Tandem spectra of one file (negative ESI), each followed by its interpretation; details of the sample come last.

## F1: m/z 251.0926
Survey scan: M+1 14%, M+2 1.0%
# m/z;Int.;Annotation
223.0973;1.00;C12H15O4- loss of CO
179.1074;0.97;C11H15O2- loss of C2O3
251.0921;0.79;C13H15O5- (precursor)
207.1029;0.45;C12H15O3- loss of CO2
177.0917;0.21;C11H13O2- loss of C2H2O3
79.9571;0.15;
164.0842;0.13;C10H12O2-•
205.0872;0.10;C12H13O3- loss of CH2O2
149.0975;0.09;C10H13O-
66.9626;0.09;
206.9885;0.08;
61.0240;0.07;
Which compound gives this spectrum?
The ion is C13H15O5-. Estimated probability 0.99. RT 9.1 min. CE 35.

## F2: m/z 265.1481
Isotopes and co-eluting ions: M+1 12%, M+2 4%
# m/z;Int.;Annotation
96.9598;1.00;HO4S-
265.1477;0.40;C12H25O4S- (precursor)
79.9570;0.11;
95.9878;0.02;
Identity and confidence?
Likely formula C12H26O4S ([M-H]-, ion C12H25O4S-). Class: Organic sulfuric acids and derivatives. Estimated probability 0.94. RT 9.1 min. CE 35.
Candidates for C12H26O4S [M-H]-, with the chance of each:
- Dodecyl sulfate, CCCCCCCCCCCCOS(=O)(=O)O, p=30%
- dodecan-5-yl hydrogen sulfate, CCCCCCCC(CCCC)OS(=O)(=O)O, p=7%
- 10-methylundecyl hydrogen sulfate, CC(C)CCCCCCCCCOS(=O)(=O)O, p=6%
- dodecan-4-yl hydrogen sulfate, CCCCCCCCC(CCC)OS(=O)(=O)O, p=5%
- 2-methylundecyl hydrogen sulfate, CCCCCCCCCC(C)COS(=O)(=O)O, p=4%
- other, p=48%

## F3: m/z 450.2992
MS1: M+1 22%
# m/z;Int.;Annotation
78.9587;1.00;O3P-
450.2985;0.42;C22H45NO6P- (precursor)
196.0378;0.41;C5H11NO5P-
140.0116;0.24;C2H7NO4P-
253.2536;0.20;C17H33O-
64.9175;0.05;
447.8454;0.05;
415.6845;0.05;
407.0513;0.05;
309.7759;0.05;
98.1140;0.04;
Annotation?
The ion is C22H45NO6P-. Class: Glycerophospholipids. Estimated probability 1.00. RT 9.1 min. CE 35.

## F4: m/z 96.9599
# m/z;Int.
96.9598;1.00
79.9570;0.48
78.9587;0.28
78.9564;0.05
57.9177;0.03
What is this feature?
The ion is HO4S-. Possibly formed in the source. Estimated probability 0.98. RT 9.1 min. CE 35.

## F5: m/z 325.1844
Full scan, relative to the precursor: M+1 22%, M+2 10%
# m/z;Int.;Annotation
325.1840;1.00;C18H29O3S- (precursor)
183.0119;0.54;C8H7O3S-
171.1021;0.11;C9H15O3-
59.0135;0.07;C2H3O2-
184.0197;0.07;C8H8O3S-•
211.0977;0.05;
167.1075;0.04;C10H15O2-
281.1761;0.03;
209.8369;0.02;
191.0566;0.02;
243.9315;0.02;
58.9823;0.02;
89.9614;0.02;
Identity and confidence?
Likely formula C18H30O3S ([M-H]-, ion C18H29O3S-). Class: Benzene and substituted derivatives. Estimated probability 0.96. RT 9.2 min. CE 35.
Candidates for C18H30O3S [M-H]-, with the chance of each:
- 4-dodecan-2-ylbenzenesulfonic acid, CCCCCCCCCCC(C)c1ccc(S(=O)(=O)O)cc1, p=24%
- 4-dodecan-3-ylbenzenesulfonic acid, CCCCCCCCCC(CC)c1ccc(S(=O)(=O)O)cc1, p=23%
- Dodecylbenzenesulfonic acid, CCCCCCCCCCCCc1ccc(S(=O)(=O)O)cc1, p=5%
- other, p=48%

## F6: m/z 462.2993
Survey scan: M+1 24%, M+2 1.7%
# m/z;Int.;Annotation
78.9587;1.00;O3P-
462.2977;0.48;C23H45NO6P- (precursor)
196.0377;0.36;C5H11NO5P-
140.0116;0.24;C2H7NO4P-
265.2542;0.07;
122.0012;0.06;C2H5NO3P-
135.0449;0.06;C8H7O2-
255.2893;0.06;
239.7669;0.05;
70.0266;0.05;
418.7858;0.05;
57.0608;0.05;
57.0657;0.05;
50.0725;0.05;
80.0074;0.05;
Best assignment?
The ion is C23H45NO6P-. Class: Glycerophospholipids. Estimated probability 1.00. RT 9.2 min. CE 35.

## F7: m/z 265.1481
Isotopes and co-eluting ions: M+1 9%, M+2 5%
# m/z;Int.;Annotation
96.9597;1.00;HO4S-
265.1481;0.40;C12H25O4S- (precursor)
79.9571;0.07;
230.1915;0.05;
192.0589;0.05;
174.0938;0.04;
209.2135;0.04;
234.1162;0.04;
What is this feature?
Likely formula C12H26O4S ([M-H]-, ion C12H25O4S-). Class: Organic sulfuric acids and derivatives. Estimated probability 0.94. RT 9.2 min. CE 35.
Candidates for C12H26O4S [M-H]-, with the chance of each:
- Dodecyl sulfate, CCCCCCCCCCCCOS(=O)(=O)O, p=30%
- dodecan-5-yl hydrogen sulfate, CCCCCCCC(CCCC)OS(=O)(=O)O, p=7%
- dodecan-6-yl hydrogen sulfate, CCCCCCC(CCCCC)OS(=O)(=O)O, p=6%
- dodecan-4-yl hydrogen sulfate, CCCCCCCCC(CCC)OS(=O)(=O)O, p=5%
- 10-methylundecyl hydrogen sulfate, CC(C)CCCCCCCCCOS(=O)(=O)O, p=4%
- other, p=48%

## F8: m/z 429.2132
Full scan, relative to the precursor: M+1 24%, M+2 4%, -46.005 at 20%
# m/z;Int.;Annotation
247.1701;1.00;C16H23O2-
291.1599;0.64;C17H23O4-
99.0084;0.62;C4H3O3-
190.0997;0.51;C12H14O2-•
383.2440;0.14;
191.0562;0.05;C7H11O6-
83.0500;0.05;C5H7O-
184.9433;0.04;
187.1488;0.03;
309.8810;0.03;
152.0835;0.03;
162.1040;0.03;
242.9267;0.03;
135.1523;0.03;
64.9561;0.03;
Identity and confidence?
Tentative composition C21H33O9-. Estimated probability 0.83. RT 9.2 min. CE 35.

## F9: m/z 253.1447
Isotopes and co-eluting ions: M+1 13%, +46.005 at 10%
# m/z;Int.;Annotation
207.1388;1.00;C13H19O2- loss of CH2O2
253.1448;0.82;C14H21O4- (precursor)
220.7528;0.17;
65.8869;0.14;
183.0609;0.13;
55.0005;0.13;
132.1041;0.13;
Which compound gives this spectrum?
The ion is C14H21O4-. Estimated probability 1.00. RT 9.2 min. CE 35.

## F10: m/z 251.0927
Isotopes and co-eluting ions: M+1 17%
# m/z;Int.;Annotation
207.1024;1.00;C12H15O3- loss of CO2
59.0135;0.71;C2H3O2-
189.1279;0.67;
153.8253;0.59;
Annotation?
The ion is C13H15O5-. Estimated probability 0.95. RT 9.2 min. CE 35.

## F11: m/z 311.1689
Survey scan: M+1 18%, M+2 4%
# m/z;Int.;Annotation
311.1685;1.00;C17H27O3S- (precursor)
183.0118;0.51;C8H7O3S-
184.0199;0.09;C8H8O3S-•
174.9558;0.06;
146.9608;0.06;
99.0814;0.03;C6H11O-
244.2419;0.03;
307.0047;0.03;
63.9087;0.02;
222.0796;0.02;
86.9633;0.02;
54.0329;0.02;
Which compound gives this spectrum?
Likely formula C17H28O3S ([M-H]-, ion C17H27O3S-). Class: Benzene and substituted derivatives. Estimated probability 0.96. RT 9.2 min. CE 35.
Candidates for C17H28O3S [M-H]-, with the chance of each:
- 4-undecan-3-ylbenzenesulfonic acid, CCCCCCCCC(CC)c1ccc(S(=O)(=O)O)cc1, p=12%
- 4-undecan-6-ylbenzenesulfonic acid, CCCCCC(CCCCC)c1ccc(S(=O)(=O)O)cc1, p=11%
- 4-undecan-2-ylbenzenesulfonic acid, CCCCCCCCCC(C)c1ccc(S(=O)(=O)O)cc1, p=6%
- C11-LAS, CCCCCCC(CCCC)c1ccc(S(=O)(=O)O)cc1, p=5%
- other, p=66%

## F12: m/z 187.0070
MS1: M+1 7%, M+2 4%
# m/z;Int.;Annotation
107.0499;1.00;C7H7O- loss of SO3
79.9571;0.23;
187.0070;0.16;C7H7O4S- (precursor)
137.0985;0.08;
166.9617;0.08;
184.9174;0.07;
126.0930;0.07;
Best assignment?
Likely formula C7H8O4S ([M-H]-, ion C7H7O4S-). Estimated probability 0.98. RT 9.2 min. CE 35.
Candidates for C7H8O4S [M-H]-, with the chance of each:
- p-Cresol sulfate, Cc1ccc(OS(=O)(=O)O)cc1, p=15%
- (3-methylphenyl) hydrogen sulfate, Cc1cccc(OS(=O)(=O)O)c1, p=10%
- o-cresol sulfate, Cc1ccccc1OS(=O)(=O)O, p=8%
- other, p=67%

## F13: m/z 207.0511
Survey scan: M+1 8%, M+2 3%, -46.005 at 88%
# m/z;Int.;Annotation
73.0291;1.00;C3H5O2-
161.0449;0.62;C6H9O5- loss of CH2O2
59.0136;0.39;C2H3O2-
101.0242;0.19;C4H5O3-
155.1086;0.13;
Which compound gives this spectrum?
The ion is C7H11O7-. Estimated probability 1.00. RT 9.2 min. CE 35.

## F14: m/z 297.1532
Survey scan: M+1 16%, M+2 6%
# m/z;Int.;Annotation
297.1530;1.00;C16H25O3S- (precursor)
183.0120;0.67;C8H7O3S-
189.1285;0.25;C13H17O-
184.0197;0.13;C8H8O3S-•
251.1290;0.10;
130.9059;0.08;
179.9219;0.08;
59.0136;0.08;C2H3O2-
154.8757;0.07;
223.8665;0.07;
94.8885;0.07;
Best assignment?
Likely formula C16H26O3S ([M-H]-, ion C16H25O3S-). Class: Benzene and substituted derivatives. Estimated probability 0.96. RT 9.3 min. CE 35.
Candidates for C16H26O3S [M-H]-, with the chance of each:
- 4-decan-3-ylbenzenesulfonic acid, CCCCCCCC(CC)c1ccc(S(=O)(=O)O)cc1, p=4%
- C10-LAS, CCCCCCC(CCC)c1ccc(S(=O)(=O)O)cc1, p=4%
- 4-decan-2-ylbenzenesulfonic acid, CCCCCCCCC(C)c1ccc(S(=O)(=O)O)cc1, p=3%
- other, p=89%

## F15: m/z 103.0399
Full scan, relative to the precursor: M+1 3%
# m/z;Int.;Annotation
59.0135;1.00;C2H3O2- loss of C2H4O
57.0344;0.18;C3H5O- loss of CH2O2
103.0398;0.15;C4H7O3- (precursor)
Best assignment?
The ion is C4H7O3-. Estimated probability 1.00. RT 9.3 min. CE 35.

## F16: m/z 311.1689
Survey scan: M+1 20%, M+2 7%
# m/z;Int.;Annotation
311.1683;1.00;C17H27O3S- (precursor)
183.0118;0.49;C8H7O3S-
184.0197;0.08;C8H8O3S-•
174.9558;0.05;
146.9608;0.03;
197.0276;0.03;C9H9O3S-
283.1516;0.02;
284.3327;0.02;
241.9142;0.02;
89.0359;0.02;
280.8741;0.02;
81.9335;0.02;
226.9817;0.02;
78.0146;0.02;
86.8777;0.02;
Identity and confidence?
Likely formula C17H28O3S ([M-H]-, ion C17H27O3S-). Estimated probability 0.96. RT 9.3 min. CE 35.
Candidates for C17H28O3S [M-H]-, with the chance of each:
- 4-undecan-3-ylbenzenesulfonic acid, CCCCCCCCC(CC)c1ccc(S(=O)(=O)O)cc1, p=12%
- 4-undecan-6-ylbenzenesulfonic acid, CCCCCC(CCCCC)c1ccc(S(=O)(=O)O)cc1, p=11%
- 4-undecan-2-ylbenzenesulfonic acid, CCCCCCCCCC(C)c1ccc(S(=O)(=O)O)cc1, p=6%
- C11-LAS, CCCCCCC(CCCC)c1ccc(S(=O)(=O)O)cc1, p=5%
- other, p=66%

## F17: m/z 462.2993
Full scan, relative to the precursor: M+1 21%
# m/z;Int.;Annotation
78.9587;1.00;O3P-
462.2983;0.48;C23H45NO6P- (precursor)
196.0377;0.37;C5H11NO5P-
140.0116;0.20;C2H7NO4P-
265.2536;0.07;C18H33O-
380.4051;0.06;
57.0477;0.06;
104.9744;0.05;C2H2O3P-
443.3171;0.05;
167.0750;0.05;
154.9150;0.05;
111.8984;0.05;
179.0212;0.04;
Annotation?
The ion is C23H45NO6P-. Class: Glycerophospholipids. Estimated probability 1.00. RT 9.3 min. CE 35.

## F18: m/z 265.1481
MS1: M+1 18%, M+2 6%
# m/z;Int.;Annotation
96.9598;1.00;HO4S-
265.1477;0.47;C12H25O4S- (precursor)
79.9571;0.04;
Identity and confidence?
Likely formula C12H26O4S ([M-H]-, ion C12H25O4S-). Class: Organic sulfuric acids and derivatives. Estimated probability 0.92. RT 9.4 min. CE 35.
Candidates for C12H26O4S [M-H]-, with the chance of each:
- Dodecyl sulfate, CCCCCCCCCCCCOS(=O)(=O)O, p=27%
- dodecan-5-yl hydrogen sulfate, CCCCCCCC(CCCC)OS(=O)(=O)O, p=6%
- dodecan-6-yl hydrogen sulfate, CCCCCCC(CCCCC)OS(=O)(=O)O, p=6%
- 2-methylundecyl hydrogen sulfate, CCCCCCCCCC(C)COS(=O)(=O)O, p=5%
- 7-methylundecyl hydrogen sulfate, CCCCC(C)CCCCCCOS(=O)(=O)O, p=5%
- other, p=51%

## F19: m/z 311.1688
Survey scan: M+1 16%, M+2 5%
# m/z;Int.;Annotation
311.1683;1.00;C17H27O3S- (precursor)
183.0117;0.49;C8H7O3S-
184.0197;0.10;C8H8O3S-•
197.0274;0.02;C9H9O3S-
174.9553;0.02;
146.9609;0.02;
198.0352;0.02;
79.9570;0.02;
119.0498;0.01;
170.0042;0.01;
What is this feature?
Likely formula C17H28O3S ([M-H]-, ion C17H27O3S-). Estimated probability 0.99. RT 9.4 min. CE 35.
Candidates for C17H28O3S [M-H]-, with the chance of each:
- 4-undecan-3-ylbenzenesulfonic acid, CCCCCCCCC(CC)c1ccc(S(=O)(=O)O)cc1, p=13%
- 4-undecan-6-ylbenzenesulfonic acid, CCCCCC(CCCCC)c1ccc(S(=O)(=O)O)cc1, p=11%
- C11-LAS, CCCCCCC(CCCC)c1ccc(S(=O)(=O)O)cc1, p=7%
- 4-undecan-2-ylbenzenesulfonic acid, CCCCCCCCCC(C)c1ccc(S(=O)(=O)O)cc1, p=7%
- other, p=62%

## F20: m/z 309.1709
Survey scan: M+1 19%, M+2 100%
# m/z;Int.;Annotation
99.0084;1.00;C4H3O3-
209.1544;0.44;C13H21O2-
152.0839;0.17;C9H12O2-•
95.0136;0.11;C5H3O2-
309.1717;0.10;C17H25O5- (precursor)
265.1810;0.09;C16H25O3- loss of CO2
167.1075;0.09;C10H15O2-
208.1101;0.08;
137.0606;0.05;C8H9O2-
55.0187;0.05;C3H3O-
117.0190;0.05;C4H5O4-
221.1908;0.05;C15H25O- loss of C2O4
110.0369;0.04;
153.0917;0.04;C9H13O2-
190.0995;0.04;
96.9597;0.04;
247.1703;0.04;
Identity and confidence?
The ion is C17H25O5-. Estimated probability 1.00. RT 9.4 min. CE 35.

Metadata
Species: Homo sapiens
Acquired on: Thermo Fusion Tribrid Orbitrap
Preparation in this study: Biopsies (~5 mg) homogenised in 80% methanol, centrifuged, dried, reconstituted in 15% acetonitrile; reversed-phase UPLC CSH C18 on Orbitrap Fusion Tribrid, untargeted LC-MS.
Clinical group: non-IBD control
Treatment: none (non-IBD control)
Material: colon biopsy
Run details: sample source: Biopsy; factor: Control
Project: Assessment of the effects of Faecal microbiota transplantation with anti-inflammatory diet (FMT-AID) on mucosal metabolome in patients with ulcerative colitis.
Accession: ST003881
